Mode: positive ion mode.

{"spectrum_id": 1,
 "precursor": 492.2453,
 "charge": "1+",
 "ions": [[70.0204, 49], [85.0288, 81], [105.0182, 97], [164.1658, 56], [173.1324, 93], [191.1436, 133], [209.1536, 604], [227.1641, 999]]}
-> Ion C22H38NO11+, likely [M+NH4]+ of C22H34O11; structure open. (p = 0.98). It comes off at 5.1 min.
Peaks:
227.1641 C13H23O3+
209.1536 C13H21O2+
191.1436 C13H19O+
173.1324 C13H17+
105.0182 C3H5O4+
85.0288 C4H5O2+

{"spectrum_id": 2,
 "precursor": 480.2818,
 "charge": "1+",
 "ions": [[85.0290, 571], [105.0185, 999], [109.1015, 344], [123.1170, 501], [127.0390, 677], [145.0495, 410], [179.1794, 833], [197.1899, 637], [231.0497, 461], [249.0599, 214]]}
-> Ion C22H42NO10+, likely [M+NH4]+ of C22H38O10; structure open. (p = 0.99). It comes off at 5.1 min.
Peaks:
249.0599 C9H13O8+
231.0497 C9H11O7+
197.1899 C13H25O+
179.1794 C13H23+
145.0495 C6H9O4+
127.0390 C6H7O3+
123.1170 C9H15+
109.1015 C8H13+
105.0185 C3H5O4+
85.0290 C4H5O2+

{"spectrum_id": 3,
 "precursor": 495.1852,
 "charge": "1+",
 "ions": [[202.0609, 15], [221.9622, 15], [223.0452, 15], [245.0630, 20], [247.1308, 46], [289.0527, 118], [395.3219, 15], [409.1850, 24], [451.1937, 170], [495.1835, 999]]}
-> Ion C22H32NaO11+, likely [M+Na]+ of C22H32O11; structure open. (p = 0.97). It comes off at 5.1 min.
Peaks:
495.1835 C22H32NaO11+ (precursor)
451.1937 C21H32NaO9+ loss of CO2
289.0527 C9H14NaO9+
247.1308 C13H20NaO3+
245.0630 C8H14NaO7+
223.0452 C7H11O8+

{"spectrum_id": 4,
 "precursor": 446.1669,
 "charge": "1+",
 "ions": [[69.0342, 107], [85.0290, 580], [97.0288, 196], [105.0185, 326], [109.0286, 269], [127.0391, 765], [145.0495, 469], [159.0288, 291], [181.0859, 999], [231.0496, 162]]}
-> Ion C19H28NO11+, likely [M+NH4]+ of C19H24O11; structure open. (p = 1.00). It comes off at 5.1 min.
Peaks:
231.0496 C9H11O7+
181.0859 C10H13O3+
159.0288 C6H7O5+
145.0495 C6H9O4+
127.0391 C6H7O3+
109.0286 C6H5O2+
105.0185 C3H5O4+
97.0288 C5H5O2+
85.0290 C4H5O2+
69.0342 C4H5O+
Structure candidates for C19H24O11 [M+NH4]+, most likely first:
C=CCc1cc(OC)c(O)c(OC2OC(COC(=O)CC(=O)O)C(O)C(O)C2O)c1 (in silico) (0.11)
other (0.89)

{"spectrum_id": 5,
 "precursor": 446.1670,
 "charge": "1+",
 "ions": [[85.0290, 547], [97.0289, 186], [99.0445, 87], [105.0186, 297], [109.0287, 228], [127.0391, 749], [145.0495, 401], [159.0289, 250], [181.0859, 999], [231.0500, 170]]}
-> Level 3: related to the [M+NH4]+ ion of a known compound, Cc1cc(OC2OC(COC(=O)CC(=O)O)C(O)C(O)C2O)c(C(C)C)cc1O, with +O -H2 (+13.9793 Da). That gives C19H24O11 ([M+NH4]+). Reads as CH2 oxidized to a carbonyl. The scaffold is a hypothesis. It comes off at 5.1 min.
Peaks:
231.0500 C9H11O7+
159.0289 C6H7O5+
145.0495 C6H9O4+
127.0391 C6H7O3+
109.0287 C6H5O2+
105.0186 C3H5O4+
99.0445 C5H7O2+
97.0289 C5H5O2+
85.0290 C4H5O2+

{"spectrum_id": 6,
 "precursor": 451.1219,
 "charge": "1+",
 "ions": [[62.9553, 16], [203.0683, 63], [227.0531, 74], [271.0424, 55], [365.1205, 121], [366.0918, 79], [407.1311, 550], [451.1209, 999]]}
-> Ion C19H24NaO11+, likely [M+Na]+ of C19H24O11; structure open. (p = 0.97). It comes off at 5.1 min.
Peaks:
451.1209 C19H24NaO11+ (precursor)
407.1311 C18H24NaO9+ loss of CO2
366.0918 C15H19NaO9+•
365.1205 C16H22NaO8+ loss of C3H2O3
271.0424 C9H12NaO8+
227.0531 C8H12NaO6+
203.0683 C10H12NaO3+

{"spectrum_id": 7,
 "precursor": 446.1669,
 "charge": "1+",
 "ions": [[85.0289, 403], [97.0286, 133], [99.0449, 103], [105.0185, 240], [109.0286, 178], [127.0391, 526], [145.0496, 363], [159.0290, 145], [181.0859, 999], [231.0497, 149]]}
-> Ion C19H28NO11+, likely [M+NH4]+ of C19H24O11; structure open. (p = 0.99). It comes off at 5.1 min.
Peaks:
231.0497 C9H11O7+
181.0859 C10H13O3+
159.0290 C6H7O5+
145.0496 C6H9O4+
127.0391 C6H7O3+
109.0286 C6H5O2+
105.0185 C3H5O4+
99.0449 C5H7O2+
97.0286 C5H5O2+
85.0289 C4H5O2+
Structure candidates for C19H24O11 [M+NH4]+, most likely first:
C=CCc1cc(OC)c(O)c(OC2OC(COC(=O)CC(=O)O)C(O)C(O)C2O)c1 (in silico) (0.11)
other (0.89)

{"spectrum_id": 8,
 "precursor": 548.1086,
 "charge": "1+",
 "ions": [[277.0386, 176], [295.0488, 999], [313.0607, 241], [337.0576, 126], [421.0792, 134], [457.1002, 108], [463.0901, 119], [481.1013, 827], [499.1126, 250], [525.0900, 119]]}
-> Unassigned. It comes off at 5.2 min.

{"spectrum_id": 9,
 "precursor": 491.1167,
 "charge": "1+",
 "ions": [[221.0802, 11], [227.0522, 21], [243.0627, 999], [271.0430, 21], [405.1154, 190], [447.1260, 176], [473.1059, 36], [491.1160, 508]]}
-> Ion C21H24NaO12+, likely [M+Na]+ of C21H24O12; structure open. (p = 0.98). It comes off at 5.2 min.
Peaks:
491.1160 C21H24NaO12+ (precursor)
447.1260 C20H24NaO10+ loss of CO2
405.1154 C18H22NaO9+ loss of C3H2O3
243.0627 C12H12NaO4+

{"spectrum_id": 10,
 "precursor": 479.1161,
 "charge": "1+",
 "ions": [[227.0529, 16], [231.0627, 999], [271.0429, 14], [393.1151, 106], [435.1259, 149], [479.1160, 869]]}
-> Ion C20H24NaO12+, likely [M+Na]+ of C20H24O12; structure open. (p = 1.00). It comes off at 5.2 min.
Peaks:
479.1160 C20H24NaO12+ (precursor)
435.1259 C19H24NaO10+ loss of CO2
393.1151 C17H22NaO9+ loss of C3H2O3
231.0627 C11H12NaO4+

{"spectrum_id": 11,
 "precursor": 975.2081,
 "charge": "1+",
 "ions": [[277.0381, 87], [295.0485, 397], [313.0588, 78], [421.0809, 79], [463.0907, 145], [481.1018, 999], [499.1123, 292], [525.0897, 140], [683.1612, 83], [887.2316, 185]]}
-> No annotation. It comes off at 5.2 min.

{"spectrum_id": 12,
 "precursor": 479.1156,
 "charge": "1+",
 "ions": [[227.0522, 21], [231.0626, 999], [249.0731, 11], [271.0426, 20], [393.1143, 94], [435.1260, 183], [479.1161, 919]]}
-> Ion C20H24NaO12+, likely [M+Na]+ of C20H24O12; structure open. (p = 1.00). It comes off at 5.2 min.
Peaks:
479.1161 C20H24NaO12+ (precursor)
435.1260 C19H24NaO10+ loss of CO2
393.1143 C17H22NaO9+ loss of C3H2O3
231.0626 C11H12NaO4+

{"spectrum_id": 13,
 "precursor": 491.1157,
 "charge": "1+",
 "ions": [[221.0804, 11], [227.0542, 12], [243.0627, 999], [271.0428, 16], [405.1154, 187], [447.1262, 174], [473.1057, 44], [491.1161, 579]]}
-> Ion C21H24NaO12+, likely [M+Na]+ of C21H24O12; structure open. (p = 0.98). It comes off at 5.2 min.
Peaks:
491.1161 C21H24NaO12+ (precursor)
473.1057 C21H22NaO11+ loss of H2O
447.1262 C20H24NaO10+ loss of CO2
405.1154 C18H22NaO9+ loss of C3H2O3
243.0627 C12H12NaO4+

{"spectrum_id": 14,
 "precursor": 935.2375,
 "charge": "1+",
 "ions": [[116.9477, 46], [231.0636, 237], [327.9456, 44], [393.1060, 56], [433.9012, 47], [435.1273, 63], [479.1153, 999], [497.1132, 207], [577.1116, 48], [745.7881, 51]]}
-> Unknown. It comes off at 5.3 min.

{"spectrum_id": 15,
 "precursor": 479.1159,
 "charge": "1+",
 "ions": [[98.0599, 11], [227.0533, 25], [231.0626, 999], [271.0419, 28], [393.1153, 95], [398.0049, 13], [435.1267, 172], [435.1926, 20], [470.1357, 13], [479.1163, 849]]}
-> Ion C20H24NaO12+, likely [M+Na]+ of C20H24O12; structure open. (p = 1.00). It comes off at 5.3 min.
Peaks:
479.1163 C20H24NaO12+ (precursor)
435.1267 C19H24NaO10+ loss of CO2
393.1153 C17H22NaO9+ loss of C3H2O3
231.0626 C11H12NaO4+

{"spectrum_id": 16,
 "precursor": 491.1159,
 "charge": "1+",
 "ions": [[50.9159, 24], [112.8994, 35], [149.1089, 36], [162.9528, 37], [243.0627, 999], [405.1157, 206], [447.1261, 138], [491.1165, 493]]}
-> Ion C21H24NaO12+, likely [M+Na]+ of C21H24O12; structure open. (p = 0.97). It comes off at 5.3 min.
Peaks:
491.1165 C21H24NaO12+ (precursor)
447.1261 C20H24NaO10+ loss of CO2
405.1157 C18H22NaO9+ loss of C3H2O3
243.0627 C12H12NaO4+

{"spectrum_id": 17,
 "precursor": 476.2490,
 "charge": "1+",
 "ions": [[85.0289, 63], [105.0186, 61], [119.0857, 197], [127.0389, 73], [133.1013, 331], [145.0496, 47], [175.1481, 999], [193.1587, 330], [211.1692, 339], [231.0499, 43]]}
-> Ion C22H38NO10+, likely [M+NH4]+ of C22H34O10; structure open. (p = 0.94). It comes off at 5.3 min.
Peaks:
231.0499 C9H11O7+
211.1692 C13H23O2+
193.1587 C13H21O+
175.1481 C13H19+
145.0496 C6H9O4+
133.1013 C10H13+
127.0389 C6H7O3+
119.0857 C9H11+
105.0186 C3H5O4+
85.0289 C4H5O2+
Structure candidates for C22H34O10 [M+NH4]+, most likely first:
CC1=CC(=O)CC(C)(C)C1CCC(C)OC1OC(COC(=O)CC(=O)O)C(O)C(O)C1O (0.38)
CC(=O)CCC1=C(C)CC(OC2OC(COC(=O)CC(=O)O)C(O)C(O)C2O)CC1(C)C (in silico) (0.04)
other (0.58)

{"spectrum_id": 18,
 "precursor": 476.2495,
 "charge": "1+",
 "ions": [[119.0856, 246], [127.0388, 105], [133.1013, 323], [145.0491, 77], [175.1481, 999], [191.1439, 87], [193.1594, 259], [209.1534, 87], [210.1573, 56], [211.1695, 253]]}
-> Ion C22H38NO10+, likely [M+NH4]+ of C22H34O10; structure open. (p = 0.92). It comes off at 5.3 min.
Peaks:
211.1695 C13H23O2+
209.1534 C13H21O2+
193.1594 C13H21O+
191.1439 C13H19O+
175.1481 C13H19+
145.0491 C6H9O4+
133.1013 C10H13+
127.0388 C6H7O3+
119.0856 C9H11+
Structure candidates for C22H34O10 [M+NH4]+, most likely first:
CC1=CC(=O)CC(C)(C)C1CCC(C)OC1OC(COC(=O)CC(=O)O)C(O)C(O)C1O (0.38)
CC(=O)CCC1=C(C)CC(OC2OC(COC(=O)CC(=O)O)C(O)C(O)C2O)CC1(C)C (in silico) (0.04)
other (0.58)

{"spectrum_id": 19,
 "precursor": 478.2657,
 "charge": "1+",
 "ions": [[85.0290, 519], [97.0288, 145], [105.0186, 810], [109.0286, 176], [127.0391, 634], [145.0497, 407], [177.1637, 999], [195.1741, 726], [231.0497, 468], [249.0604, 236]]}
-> Ion C22H40NO10+, likely [M+NH4]+ of C22H36O10; structure open. (p = 0.96). It comes off at 5.3 min.
Peaks:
249.0604 C9H13O8+
231.0497 C9H11O7+
195.1741 C13H23O+
177.1637 C13H21+
145.0497 C6H9O4+
127.0391 C6H7O3+
109.0286 C6H5O2+
105.0186 C3H5O4+
97.0288 C5H5O2+
85.0290 C4H5O2+

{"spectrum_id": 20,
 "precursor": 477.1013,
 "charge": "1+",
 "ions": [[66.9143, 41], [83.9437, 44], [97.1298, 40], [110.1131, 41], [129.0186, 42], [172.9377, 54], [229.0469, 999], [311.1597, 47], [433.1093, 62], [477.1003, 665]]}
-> Unassigned. It comes off at 5.4 min.

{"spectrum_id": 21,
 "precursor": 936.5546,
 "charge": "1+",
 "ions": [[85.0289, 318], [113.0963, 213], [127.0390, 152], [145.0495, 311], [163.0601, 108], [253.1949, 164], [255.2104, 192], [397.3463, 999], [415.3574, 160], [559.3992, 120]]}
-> Ion C46H82NO18+, likely [M+NH4]+ of C46H78O18; structure open. (p = 0.99). It comes off at 5.5 min.
Peaks:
559.3992 C34H55O6+
415.3574 C28H47O2+
397.3463 C28H45O+
255.2104 C19H27+
253.1949 C19H25+
163.0601 C6H11O5+
145.0495 C6H9O4+
127.0390 C6H7O3+
113.0963 C7H13O+
85.0289 C4H5O2+

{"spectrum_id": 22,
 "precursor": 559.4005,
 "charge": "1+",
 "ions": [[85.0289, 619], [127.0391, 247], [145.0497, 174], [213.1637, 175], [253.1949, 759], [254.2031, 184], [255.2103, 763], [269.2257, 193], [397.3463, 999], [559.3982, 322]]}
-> Ion formula C34H55O6+; adduct and structure open. Class: Steroids and steroid derivatives. (p = 0.97). It comes off at 5.5 min.
Peaks:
559.3982 C34H55O6+ (precursor)
397.3463 C28H45O+
269.2257 C20H29+
255.2103 C19H27+
254.2031 C19H26+•
253.1949 C19H25+
213.1637 C16H21+
145.0497 C6H9O4+
127.0391 C6H7O3+
85.0289 C4H5O2+

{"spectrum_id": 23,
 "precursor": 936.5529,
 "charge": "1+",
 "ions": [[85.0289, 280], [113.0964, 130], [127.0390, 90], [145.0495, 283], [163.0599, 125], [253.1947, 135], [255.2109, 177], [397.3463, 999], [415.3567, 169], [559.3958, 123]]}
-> Ion C46H82NO18+, likely [M+NH4]+ of C46H78O18; structure open. Class: Steroids and steroid derivatives. (p = 0.98). It comes off at 5.5 min.
Peaks:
415.3567 C28H47O2+
397.3463 C28H45O+
255.2109 C19H27+
253.1947 C19H25+
163.0599 C6H11O5+
145.0495 C6H9O4+
127.0390 C6H7O3+
113.0964 C7H13O+
85.0289 C4H5O2+

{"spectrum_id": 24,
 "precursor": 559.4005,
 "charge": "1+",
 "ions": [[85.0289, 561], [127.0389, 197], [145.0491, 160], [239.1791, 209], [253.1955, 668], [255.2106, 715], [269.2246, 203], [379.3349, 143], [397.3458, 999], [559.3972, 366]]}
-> Ion formula C34H55O6+; adduct and structure open. (p = 0.97). It comes off at 5.6 min.
Peaks:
559.3972 C34H55O6+ (precursor)
397.3458 C28H45O+
379.3349 C28H43+
255.2106 C19H27+
253.1955 C19H25+
239.1791 C18H23+
145.0491 C6H9O4+
127.0389 C6H7O3+
85.0289 C4H5O2+

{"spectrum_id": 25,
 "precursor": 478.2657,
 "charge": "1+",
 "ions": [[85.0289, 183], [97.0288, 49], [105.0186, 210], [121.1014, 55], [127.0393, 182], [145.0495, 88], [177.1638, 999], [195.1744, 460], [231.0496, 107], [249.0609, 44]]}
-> Ion C22H40NO10+, likely [M+NH4]+ of C22H36O10; structure open. (p = 0.99). It comes off at 5.6 min.
Peaks:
249.0609 C9H13O8+
231.0496 C9H11O7+
195.1744 C13H23O+
177.1638 C13H21+
145.0495 C6H9O4+
127.0393 C6H7O3+
121.1014 C9H13+
105.0186 C3H5O4+
97.0288 C5H5O2+
85.0289 C4H5O2+

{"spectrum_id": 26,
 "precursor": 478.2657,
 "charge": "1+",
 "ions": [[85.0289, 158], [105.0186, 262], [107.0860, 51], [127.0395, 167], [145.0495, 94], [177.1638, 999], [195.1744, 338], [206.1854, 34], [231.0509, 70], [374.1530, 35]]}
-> Ion C22H40NO10+, likely [M+NH4]+ of C22H36O10; structure open. (p = 0.96). It comes off at 5.6 min.
Peaks:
231.0509 C9H11O7+
195.1744 C13H23O+
177.1638 C13H21+
145.0495 C6H9O4+
127.0395 C6H7O3+
107.0860 C8H11+
105.0186 C3H5O4+
85.0289 C4H5O2+

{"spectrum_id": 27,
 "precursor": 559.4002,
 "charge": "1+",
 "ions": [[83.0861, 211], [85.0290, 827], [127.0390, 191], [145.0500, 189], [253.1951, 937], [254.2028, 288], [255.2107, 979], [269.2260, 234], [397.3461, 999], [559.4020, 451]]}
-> Ion formula C34H55O6+; adduct and structure open. Class: Steroids and steroid derivatives. (p = 0.97). It comes off at 5.7 min.
Peaks:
559.4020 C34H55O6+ (precursor)
397.3461 C28H45O+
269.2260 C20H29+
255.2107 C19H27+
254.2028 C19H26+•
253.1951 C19H25+
145.0500 C6H9O4+
127.0390 C6H7O3+
85.0290 C4H5O2+
83.0861 C6H11+

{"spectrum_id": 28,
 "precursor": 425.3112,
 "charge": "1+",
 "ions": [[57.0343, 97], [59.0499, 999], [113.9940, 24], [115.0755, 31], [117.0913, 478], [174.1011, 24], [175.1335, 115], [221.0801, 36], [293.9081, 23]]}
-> Level 2: PPG (7) | C21H44O8 | [M+H]+ | CC(O)COC(C)COC(C)COC(C)COC(C)COC(C)COC(C)CO. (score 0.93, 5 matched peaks). It comes off at 6.2 min.
Peaks:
175.1335 C9H19O3+
117.0913 C6H13O2+
115.0755 C6H11O2+
59.0499 C3H7O+
57.0343 C3H5O+

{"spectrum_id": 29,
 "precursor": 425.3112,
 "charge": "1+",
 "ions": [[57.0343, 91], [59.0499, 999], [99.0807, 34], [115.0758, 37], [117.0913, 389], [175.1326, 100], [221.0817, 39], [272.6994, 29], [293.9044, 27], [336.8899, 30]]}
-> [M+H]+ of PPG (7) (C21H44O8); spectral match. CC(O)COC(C)COC(C)COC(C)COC(C)COC(C)COC(C)CO. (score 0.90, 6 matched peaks). It comes off at 6.2 min.
Peaks:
175.1326 C9H19O3+
117.0913 C6H13O2+
115.0758 C6H11O2+
59.0499 C3H7O+
57.0343 C3H5O+

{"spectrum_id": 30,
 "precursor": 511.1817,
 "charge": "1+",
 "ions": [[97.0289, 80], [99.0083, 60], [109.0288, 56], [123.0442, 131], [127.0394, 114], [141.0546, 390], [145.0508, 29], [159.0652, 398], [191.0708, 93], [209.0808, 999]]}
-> Ion formula probably C24H31O12+. (p = 0.80). It comes off at 6.2 min.
Peaks:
209.0808 C11H13O4+
191.0708 C11H11O3+
159.0652 C7H11O4+
141.0546 C7H9O3+
127.0394 C6H7O3+
123.0442 C7H7O2+
109.0288 C6H5O2+
99.0083 C4H3O3+
97.0289 C5H5O2+

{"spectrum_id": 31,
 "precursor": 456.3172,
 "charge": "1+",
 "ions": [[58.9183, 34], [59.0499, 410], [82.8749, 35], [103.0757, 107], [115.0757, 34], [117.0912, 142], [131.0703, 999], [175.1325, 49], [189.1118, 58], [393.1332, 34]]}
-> Ion C21H46NO9+, likely [M+NH4]+ of C21H42O9; structure open. (p = 0.99). It comes off at 6.2 min.
Peaks:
189.1118 C9H17O4+
175.1325 C9H19O3+
131.0703 C6H11O3+
117.0912 C6H13O2+
103.0757 C5H11O2+
59.0499 C3H7O+
Structure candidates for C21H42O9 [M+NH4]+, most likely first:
CC(O)COC(C)COC(C)COC(C)COC(C)COC(C)COC(C)C(=O)O (in silico) (0.15)
CC(O)COC(C)COC(C)COC(C)COC(C)COC(C)COCCC(=O)O (0.05)
other (0.80)

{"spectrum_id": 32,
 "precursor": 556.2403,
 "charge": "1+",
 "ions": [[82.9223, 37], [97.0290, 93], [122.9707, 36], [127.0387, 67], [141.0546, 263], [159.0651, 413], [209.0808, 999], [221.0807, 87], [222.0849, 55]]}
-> Not annotated. It comes off at 6.3 min.

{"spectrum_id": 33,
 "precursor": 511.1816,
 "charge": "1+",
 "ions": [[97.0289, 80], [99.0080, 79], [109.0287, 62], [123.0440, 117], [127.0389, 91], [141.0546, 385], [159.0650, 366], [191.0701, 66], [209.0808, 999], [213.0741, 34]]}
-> Ion formula probably C24H31O12+. (p = 0.80). It comes off at 6.3 min.
Peaks:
209.0808 C11H13O4+
191.0701 C11H11O3+
159.0650 C7H11O4+
141.0546 C7H9O3+
127.0389 C6H7O3+
123.0440 C7H7O2+
109.0287 C6H5O2+
99.0080 C4H3O3+
97.0289 C5H5O2+

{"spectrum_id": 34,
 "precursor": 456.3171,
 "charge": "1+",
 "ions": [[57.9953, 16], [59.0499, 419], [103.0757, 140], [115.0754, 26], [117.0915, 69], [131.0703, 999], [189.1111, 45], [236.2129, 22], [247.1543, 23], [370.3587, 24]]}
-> Ion C21H46NO9+, likely [M+NH4]+ of C21H42O9; structure open. (p = 0.99). It comes off at 6.3 min.
Peaks:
131.0703 C6H11O3+
117.0915 C6H13O2+
103.0757 C5H11O2+
59.0499 C3H7O+
Structure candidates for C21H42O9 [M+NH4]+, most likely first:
CC(O)COC(C)COC(C)COC(C)COC(C)COC(C)COC(C)C(=O)O (in silico) (0.15)
CC(O)COC(C)COC(C)COC(C)COC(C)COC(C)COCCC(=O)O (0.05)
other (0.80)

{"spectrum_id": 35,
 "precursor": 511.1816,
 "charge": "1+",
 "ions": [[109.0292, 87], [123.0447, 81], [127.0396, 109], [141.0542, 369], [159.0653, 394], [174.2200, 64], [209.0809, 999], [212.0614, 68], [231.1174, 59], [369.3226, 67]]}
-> Ion formula probably C24H31O12+. (p = 0.80). It comes off at 6.3 min.
Peaks:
231.1174 C18H15+
209.0809 C11H13O4+
159.0653 C7H11O4+
141.0542 C7H9O3+
127.0396 C6H7O3+
123.0447 C7H7O2+
109.0292 C6H5O2+

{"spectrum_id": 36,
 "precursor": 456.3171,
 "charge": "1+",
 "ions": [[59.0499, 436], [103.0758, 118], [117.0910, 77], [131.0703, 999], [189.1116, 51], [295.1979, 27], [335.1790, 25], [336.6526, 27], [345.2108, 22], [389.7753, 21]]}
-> Ion C21H46NO9+, likely [M+NH4]+ of C21H42O9; structure open. Class: Organooxygen compounds. (p = 0.99). It comes off at 6.3 min.
Peaks:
189.1116 C9H17O4+
131.0703 C6H11O3+
117.0910 C6H13O2+
103.0758 C5H11O2+
59.0499 C3H7O+
Structure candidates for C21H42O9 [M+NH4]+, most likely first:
CC(O)COC(C)COC(C)COC(C)COC(C)COC(C)COC(C)C(=O)O (in silico) (0.15)
CC(O)COC(C)COC(C)COC(C)COC(C)COC(C)COCCC(=O)O (0.05)
other (0.80)

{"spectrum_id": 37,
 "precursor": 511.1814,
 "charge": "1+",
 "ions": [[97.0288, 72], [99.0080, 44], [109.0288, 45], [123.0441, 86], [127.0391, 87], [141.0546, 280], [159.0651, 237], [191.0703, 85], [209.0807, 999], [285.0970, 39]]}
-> Ion formula probably C24H31O12+. (p = 0.80). It comes off at 6.3 min.
Peaks:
209.0807 C11H13O4+
191.0703 C11H11O3+
159.0651 C7H11O4+
141.0546 C7H9O3+
127.0391 C6H7O3+
123.0441 C7H7O2+
109.0288 C6H5O2+
99.0080 C4H3O3+
97.0288 C5H5O2+

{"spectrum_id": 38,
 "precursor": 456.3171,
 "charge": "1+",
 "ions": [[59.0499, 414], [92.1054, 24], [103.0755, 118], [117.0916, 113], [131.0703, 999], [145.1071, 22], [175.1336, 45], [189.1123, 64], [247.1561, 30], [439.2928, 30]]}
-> Ion C21H46NO9+, likely [M+NH4]+ of C21H42O9; structure open. (p = 0.99). It comes off at 6.3 min.
Peaks:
189.1123 C9H17O4+
175.1336 C9H19O3+
131.0703 C6H11O3+
117.0916 C6H13O2+
103.0755 C5H11O2+
59.0499 C3H7O+
Structure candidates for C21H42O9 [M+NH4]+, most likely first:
CC(O)COC(C)COC(C)COC(C)COC(C)COC(C)COC(C)C(=O)O (in silico) (0.15)
CC(O)COC(C)COC(C)COC(C)COC(C)COC(C)COCCC(=O)O (0.05)
other (0.80)

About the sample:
Organism or sample type: Haworthia cooperi
Acquired on: Orbitrap Fusion
Setting: botanical garden, adult live plants
Material: leaf
Study: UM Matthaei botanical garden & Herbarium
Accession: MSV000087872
